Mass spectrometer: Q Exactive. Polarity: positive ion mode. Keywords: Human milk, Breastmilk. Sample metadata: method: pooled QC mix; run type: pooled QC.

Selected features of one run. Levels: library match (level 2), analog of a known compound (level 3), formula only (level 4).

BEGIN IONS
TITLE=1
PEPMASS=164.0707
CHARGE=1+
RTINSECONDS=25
55.0183 64 C3H3O+ loss of C6H7NO
56.0105 53
57.0340 87 C3H5O+ loss of C6H5NO
61.0289 166 C2H5O2+ loss of C7H5N
67.0547 93 C5H7+ loss of C4H3NO2
69.0339 173 C4H5O+ loss of C5H5NO
73.0288 104 C3H5O2+ loss of C6H5N
75.0443 212 C3H7O2+ loss of C6H3N
81.0337 105 C5H5O+ loss of C4H5NO
81.0696 72 C6H9+ loss of C3HNO2
85.0285 169 C4H5O2+ loss of C5H5N
94.0652 143 C6H8N+ loss of C3H2O2
95.8791 79
103.0003 75
108.0445 88 C6H6NO+ loss of C3H4O
108.0808 77 C7H10N+ loss of C2O2
111.0444 120 C6H7O2+ loss of C3H3N
117.0548 78
119.0858 109
121.8959 69
122.0601 170 C7H8NO+ loss of C2H2O
129.0546 103
131.0405 67
136.0759 209 C8H10NO+ loss of CO
137.0712 85
147.0551 149
147.0915 91
164.0708 999 C9H10NO2+ (precursor)
END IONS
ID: Composition C9H10NO2+; not identified further. Confidence 0.98.

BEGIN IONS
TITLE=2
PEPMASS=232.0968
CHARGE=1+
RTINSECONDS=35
73.0286 45 C3H5O2+ loss of C10H9NO
81.0337 171 C5H5O+ loss of C8H9NO2
84.9599 42
89.0431 39
101.0598 50 C5H9O2+ loss of C8H5NO
108.0443 100 C6H6NO+ loss of C7H8O2
111.0443 86 C6H7O2+ loss of C7H7NO
170.0599 106 C11H8NO+ loss of C2H6O2
173.0809 71
180.7834 43
186.0918 56 C12H12NO+ loss of CH2O2
188.0705 71 C11H10NO2+ loss of C2H4O
214.0864 715 C13H12NO2+ loss of H2O
215.0818 128
215.0905 97
217.1071 206
232.0972 999 C13H14NO3+ (precursor)
END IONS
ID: Composition C13H14NO3+; not identified further. Confidence 0.99.

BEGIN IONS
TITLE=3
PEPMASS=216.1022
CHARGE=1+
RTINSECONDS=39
80.0498 11
81.0337 37
111.0442 15
155.0703 17
173.0809 13
198.0915 999 C13H12NO+ loss of H2O
199.0948 161
216.1022 915 C13H14NO2+ (precursor)
END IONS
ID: Ion C13H14NO2+, likely [M+H]+ of C13H13NO2; structure open. Confidence 0.92.

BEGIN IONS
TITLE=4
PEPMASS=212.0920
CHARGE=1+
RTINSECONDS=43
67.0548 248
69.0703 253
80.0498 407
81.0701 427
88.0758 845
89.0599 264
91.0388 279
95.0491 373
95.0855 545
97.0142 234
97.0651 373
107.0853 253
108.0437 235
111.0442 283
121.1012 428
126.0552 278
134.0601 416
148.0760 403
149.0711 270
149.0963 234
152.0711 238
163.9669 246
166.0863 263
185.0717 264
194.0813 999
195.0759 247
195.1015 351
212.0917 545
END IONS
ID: Unassigned.

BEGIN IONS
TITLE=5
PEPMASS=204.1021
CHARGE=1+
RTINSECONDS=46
79.0545 34 C6H7+ loss of C6H7NO2
80.0496 42 C5H6N+ loss of C7H8O2
81.0336 159 C5H5O+ loss of C7H9NO
88.0892 27
90.9768 27
97.0285 34 C5H5O2+ loss of C7H9N
108.0445 50 C6H6NO+ loss of C6H8O
109.0285 26 C6H5O2+ loss of C6H9N
109.0649 78 C7H9O+ loss of C5H5NO
113.0597 30 C6H9O2+ loss of C6H5N
123.0806 74 C8H11O+ loss of C4H3NO
126.0551 62 C6H8NO2+ loss of C6H6
127.0391 26
138.0552 37 C7H8NO2+ loss of C5H6
141.0913 34
149.0235 46
160.0755 26 C10H10NO+ loss of C2H4O
163.0873 24
163.9404 39
169.0862 86
173.0481 34
176.0709 68 C10H10NO2+ loss of C2H4
176.1070 302 C11H14NO+ loss of CO
177.1107 36
187.0867 91
187.0962 41
188.0709 46 C11H10NO2+ loss of CH4
204.1021 999 C12H14NO2+ (precursor)
END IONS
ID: Composition C12H14NO2+; not identified further. Confidence 0.96.

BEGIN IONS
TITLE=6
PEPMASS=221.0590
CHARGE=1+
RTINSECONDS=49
58.0656 27
90.9767 26
107.0606 9
108.0683 19
119.0492 20
135.0439 6
149.0236 7
158.0724 5
169.0635 8
170.0708 5
178.1228 26
185.0824 145 C10H9N4+ loss of HCl
186.0902 400 C10H10N4+•
187.0866 6
187.0937 42
198.9689 9
203.0812 6
221.0591 999 C10H10ClN4+ (precursor)
END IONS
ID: Ion C10H10ClN4+, likely [M+H]+ of C10H9ClN4; structure open. Confidence 0.92.
Candidates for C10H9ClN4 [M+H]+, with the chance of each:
  4-N-(5-chloropyrimidin-2-yl)benzene-1,4-diamine, Nc1ccc(Nc2ncc(Cl)cn2)cc1 (0.27)
  Nc1ccc(Nc2nccc(Cl)n2)cc1 (in silico) (0.12)
  4-N-(6-chloropyridazin-3-yl)benzene-1,4-diamine, Nc1ccc(Nc2ccc(Cl)nn2)cc1 (0.03)
  none of these (0.58)

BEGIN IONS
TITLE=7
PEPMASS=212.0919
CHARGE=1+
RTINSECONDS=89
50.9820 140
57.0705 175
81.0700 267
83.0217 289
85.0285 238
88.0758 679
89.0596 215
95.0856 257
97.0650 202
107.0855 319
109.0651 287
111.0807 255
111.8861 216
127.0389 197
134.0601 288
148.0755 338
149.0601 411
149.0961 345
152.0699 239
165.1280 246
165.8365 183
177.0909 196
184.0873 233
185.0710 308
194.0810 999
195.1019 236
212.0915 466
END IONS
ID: Unassigned.

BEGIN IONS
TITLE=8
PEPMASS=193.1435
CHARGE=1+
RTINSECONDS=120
57.0340 51 C3H5O+ loss of C6H16O3
58.0657 81
59.0497 999 C3H7O+ loss of C6H14O3
60.0530 44
64.8860 12
77.0771 12
79.0547 14
89.0598 34
89.9834 17
93.0698 13
98.0601 24
107.0492 24
107.9599 18
108.0443 18
109.8482 19
133.0649 27
133.1010 16
134.0601 32
135.0441 262
148.0756 37
149.0600 17
151.0864 20
163.9819 14
165.1027 17
175.0874 14
176.0704 29
END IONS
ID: Ion C9H21O4+, likely [M+H]+ of C9H20O4; structure open. Confidence 0.96.
Candidates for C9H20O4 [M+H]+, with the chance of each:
  2-[2-(2-hydroxypropoxy)propoxy]propan-1-ol, CC(O)COC(C)COC(C)CO (0.34)
  3-[3-(3-hydroxypropoxy)propoxy]propan-1-ol, OCCCOCCCOCCCO (0.28)
  1-[2-(2-hydroxypropoxy)propoxy]propan-2-ol, CC(O)COCC(C)OCC(C)O (0.05)
  none of these (0.33)

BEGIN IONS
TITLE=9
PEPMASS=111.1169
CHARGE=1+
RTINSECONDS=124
53.0028 17
55.0548 228 C4H7+ loss of C4H8
57.0704 18
67.0547 29
68.0499 11
69.0703 999 C5H9+ loss of C3H6
70.0655 18
70.0736 62
82.0654 20
83.0493 49
83.0606 10
83.0857 31
93.0449 19
95.0493 10
106.0043 12
107.0009 16
111.1170 15 C8H15+ (precursor)
END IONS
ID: Composition C8H15+; not identified further. Confidence 1.00.

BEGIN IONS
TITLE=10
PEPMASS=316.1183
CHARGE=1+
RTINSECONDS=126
92.0039 10
125.0967 14
175.1784 12
198.0912 64 C13H12NO+ loss of C4H6O4
212.1069 75 C14H14NO+ loss of C3H4O4
217.8068 11
221.1666 10
240.1021 999 C15H14NO2+ loss of C2H4O3
241.1056 165
266.0811 15
272.1284 631 C16H18NO3+ loss of CO2
273.1316 108
274.1357 13
284.0923 30
298.1080 20
316.1184 106 C17H18NO5+ (precursor)
END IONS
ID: Tentative composition C17H18NO5+. Confidence 0.52.

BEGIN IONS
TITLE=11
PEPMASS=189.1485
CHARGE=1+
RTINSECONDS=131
55.0548 23
67.0546 114 C5H7+ loss of C5H14O3
69.0703 65 C5H9+ loss of C5H12O3
71.0495 999 C4H7O+ loss of C6H14O2
72.0528 51
79.0546 62 C6H7+ loss of C4H14O3
81.0337 31
81.0701 89 C6H9+ loss of C4H12O3
83.0857 34
85.0650 183 C5H9O+ loss of C5H12O2
93.0700 118 C7H9+ loss of C3H12O3
94.0652 30
95.0856 24
97.0285 27
97.0648 44 C6H9O+ loss of C4H12O2
107.0856 128 C8H11+ loss of C2H10O3
108.0446 26
109.1013 88 C8H13+ loss of C2H8O3
111.0804 42 C7H11O+ loss of C3H10O2
125.0964 29
135.1169 170 C10H15+ loss of 3 H2O
137.0597 25
144.0657 29
153.0911 26
153.1274 62 C10H17O+ loss of 2 H2O
171.1381 460 C10H19O2+ loss of H2O
172.0968 24
172.1413 42
END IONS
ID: Ion C10H21O3+, likely [M+H]+ of C10H20O3; structure open. Confidence 0.95.

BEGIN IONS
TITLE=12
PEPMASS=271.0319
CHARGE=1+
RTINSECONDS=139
65.0389 14 C5H5+
68.0498 23
92.0495 221 C6H6N+ loss of C3H5N3O2S2
93.0529 14
108.0444 358 C6H6NO+ loss of C3H5N3OS2
109.0477 22
110.0600 23 C6H8NO+ loss of C3H3N3OS2
116.0277 43 C3H6N3S+ loss of C6H5NO2S
156.0114 999 C6H6NO2S+ loss of C3H5N3S
157.0150 64
158.0072 25
271.0318 123 C9H11N4O2S2+ (precursor)
END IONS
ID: Level 2: sulfamethizole | C9H10N4O2S2 | [M+H]+ | Cc1nnc(NS(=O)(=O)c2ccc(N)cc2)s1

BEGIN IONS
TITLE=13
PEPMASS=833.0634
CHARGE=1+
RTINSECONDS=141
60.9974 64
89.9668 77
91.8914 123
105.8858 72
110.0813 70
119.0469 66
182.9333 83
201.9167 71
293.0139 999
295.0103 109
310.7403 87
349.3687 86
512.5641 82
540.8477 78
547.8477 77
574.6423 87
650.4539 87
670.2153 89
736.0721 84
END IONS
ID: No confident match or formula.

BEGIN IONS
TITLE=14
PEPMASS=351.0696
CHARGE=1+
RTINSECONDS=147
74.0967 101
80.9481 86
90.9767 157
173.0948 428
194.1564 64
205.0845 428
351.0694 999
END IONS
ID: No confident match or formula.

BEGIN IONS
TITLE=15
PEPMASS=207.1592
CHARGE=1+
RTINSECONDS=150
55.0184 18
57.0340 61 C3H5O+ loss of C7H18O3
58.0657 20
59.0497 999 C3H7O+ loss of C7H16O3
60.0530 34
73.0651 139 C4H9O+ loss of C6H14O3
80.9482 18
81.0336 24
84.9599 122
91.9118 15
110.0601 19
117.0910 33
119.8704 17
120.0809 24
121.0647 21
125.9863 34
143.9969 37
147.0806 24
149.0601 34
156.9283 16
159.1652 17
162.0914 33
163.1120 21
170.1069 18
180.1021 26
184.9693 26
190.0863 48
202.7768 15
END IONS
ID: Ion C10H23O4+, likely [M+H]+ of C10H22O4; structure open. Confidence 0.97.

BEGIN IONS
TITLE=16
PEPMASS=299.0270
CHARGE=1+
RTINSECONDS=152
65.0390 94 C5H5+
68.0499 30 C4H6N+
69.0703 27
89.0598 50
91.8910 51
93.0336 149 C6H5O+
95.0855 29
97.1015 35
108.0445 73 C6H6NO+ loss of C4H5N3O2S2
109.1015 27
109.9922 26
116.0278 236 C3H6N3S+ loss of C7H5NO3S
120.0446 244 C7H6NO+ loss of C3H5N3O2S2
121.0478 35
136.0395 300 C7H6NO2+ loss of C3H5N3OS2
137.1560 31
137.1614 26
138.0551 100 C7H8NO2+ loss of C3H3N3OS2
148.0507 280 C7H6N3O+ loss of C3H5NO2S2
161.1700 32
164.8953 27
184.0065 999 C7H6NO3S+ loss of C3H5N3S
185.0101 75
241.7876 28
247.7785 26
277.8861 29
283.1764 32
299.0272 367 C10H11N4O3S2+ (precursor)
END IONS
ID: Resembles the [M+H]+ spectrum of sulfamethizole (Cc1nnc(NS(=O)(=O)c2ccc(N)cc2)s1, m/z 271.0318); the precursor differs by +CO. 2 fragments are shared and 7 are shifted. Ion C10H11N4O3S2+, neutral C10H10N4O3S2. The scaffold is a hypothesis.

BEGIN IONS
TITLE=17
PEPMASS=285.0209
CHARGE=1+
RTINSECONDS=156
65.0389 10
68.0498 19
92.0495 165 C6H6N+ loss of C4H4ClN3O2S
108.0444 289 C6H6NO+ loss of C4H4ClN3OS
109.0478 16
110.0601 16 C6H8NO+ loss of C4H2ClN3OS
130.0167 27 C4H5ClN3+ loss of C6H5NO2S
156.0114 999 C6H6NO2S+ loss of C4H4ClN3
157.0150 55
158.0072 19
285.0208 129 C10H10ClN4O2S+ (precursor)
END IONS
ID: Neutral formula C10H9ClN4O2S ([M+H]+); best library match Sulfachloropyridazine, SMILES Nc1ccc(S(=O)(=O)Nc2ccc(Cl)nn2)cc1. Ambiguous: Sulfaclozine (Nc1ccc(S(=O)(=O)Nc2cncc(Cl)n2)cc1) fits too.

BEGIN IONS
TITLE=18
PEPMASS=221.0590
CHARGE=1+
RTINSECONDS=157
107.0604 13
108.0683 39
159.0792 7
169.0637 15
170.0721 7
185.0823 166 C10H9N4+ loss of HCl
186.0902 451 C10H10N4+•
187.0937 38
221.0590 999 C10H10ClN4+ (precursor)
END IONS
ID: Ion C10H10ClN4+, likely [M+H]+ of C10H9ClN4; structure open. Confidence 0.98.
Candidates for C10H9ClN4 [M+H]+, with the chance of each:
  4-N-(6-chloropyridazin-3-yl)benzene-1,4-diamine, Nc1ccc(Nc2ccc(Cl)nn2)cc1 (0.29)
  4-N-(5-chloropyrimidin-2-yl)benzene-1,4-diamine, Nc1ccc(Nc2ncc(Cl)cn2)cc1 (0.04)
  Nc1ccc(Nc2nccc(Cl)n2)cc1 (in silico) (0.03)
  none of these (0.64)

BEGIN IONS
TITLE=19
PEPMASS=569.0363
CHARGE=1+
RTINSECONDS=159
91.8579 31
92.0496 82 C6H6N+
108.0444 226 C6H6NO+
156.0115 999
157.0152 56
165.1751 30
172.1865 31
242.8953 28
267.9629 25
284.2248 30
285.0211 671
286.0247 78
287.0180 113
300.0021 29
356.6592 25
420.1361 31
483.4839 38
483.5164 34
559.0349 30
END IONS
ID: Composition C20H19Cl2N8O4S2+; not identified further. Class: Benzene and substituted derivatives. Confidence 1.00.

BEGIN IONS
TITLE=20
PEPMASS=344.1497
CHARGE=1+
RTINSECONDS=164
182.2236 27
198.0914 304 C13H12NO+ loss of C6H10O4
240.1020 125 C15H14NO2+ loss of C4H8O3
266.0812 351 C16H12NO3+ loss of C3H10O2
267.0850 51
298.1076 848 C17H16NO4+ loss of C2H6O
299.1104 154
312.1232 636 C18H18NO4+ loss of CH4O
313.1261 105
344.1495 999 C19H22NO5+ (precursor)
END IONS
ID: Ion C19H22NO5+, likely [M+H]+ of C19H21NO5; structure open. Confidence 0.92.

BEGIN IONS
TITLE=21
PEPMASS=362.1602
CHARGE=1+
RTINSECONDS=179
57.0704 148 C4H9+
70.8983 30
74.0968 68 C4H12N+
80.9481 29
90.9767 235
129.9968 27
140.8250 28
149.0234 145 C8H5O3+
154.9224 33
158.9642 125
220.0791 29
316.1183 999 C17H18NO5+ loss of C2H6O
317.1045 46
317.1212 208
324.6531 28
334.1288 58 C17H20NO6+ loss of C2H4
END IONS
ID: Ion C19H24NO6+, likely [M+H]+ of C19H23NO6; structure open. Confidence 0.92.

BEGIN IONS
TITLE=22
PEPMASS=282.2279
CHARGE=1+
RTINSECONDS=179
57.0340 62 C3H5O+
59.0497 999 C3H7O+
60.0530 30
66.8832 34
73.0651 85 C4H9O+
78.9760 35
83.0757 38
91.8903 60
117.0911 283 C6H13O2+ loss of C7H19NO3
149.1174 40
175.1331 66
196.1668 42
231.7768 51
265.1069 43
265.2013 259 C13H29O5+ loss of NH3
END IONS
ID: Ion C13H32NO5+, likely [M+NH4]+ of C13H28O5; structure open. Class: Organooxygen compounds. Confidence 0.97.
Candidates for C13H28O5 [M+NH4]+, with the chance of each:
  3-[3-[3-(3-methoxypropoxy)propoxy]propoxy]propan-1-ol, COCCCOCCCOCCCOCCCO (0.10)
  COCC(C)OCC(C)OCC(C)OCC(C)O (0.06)
  none of these (0.84)
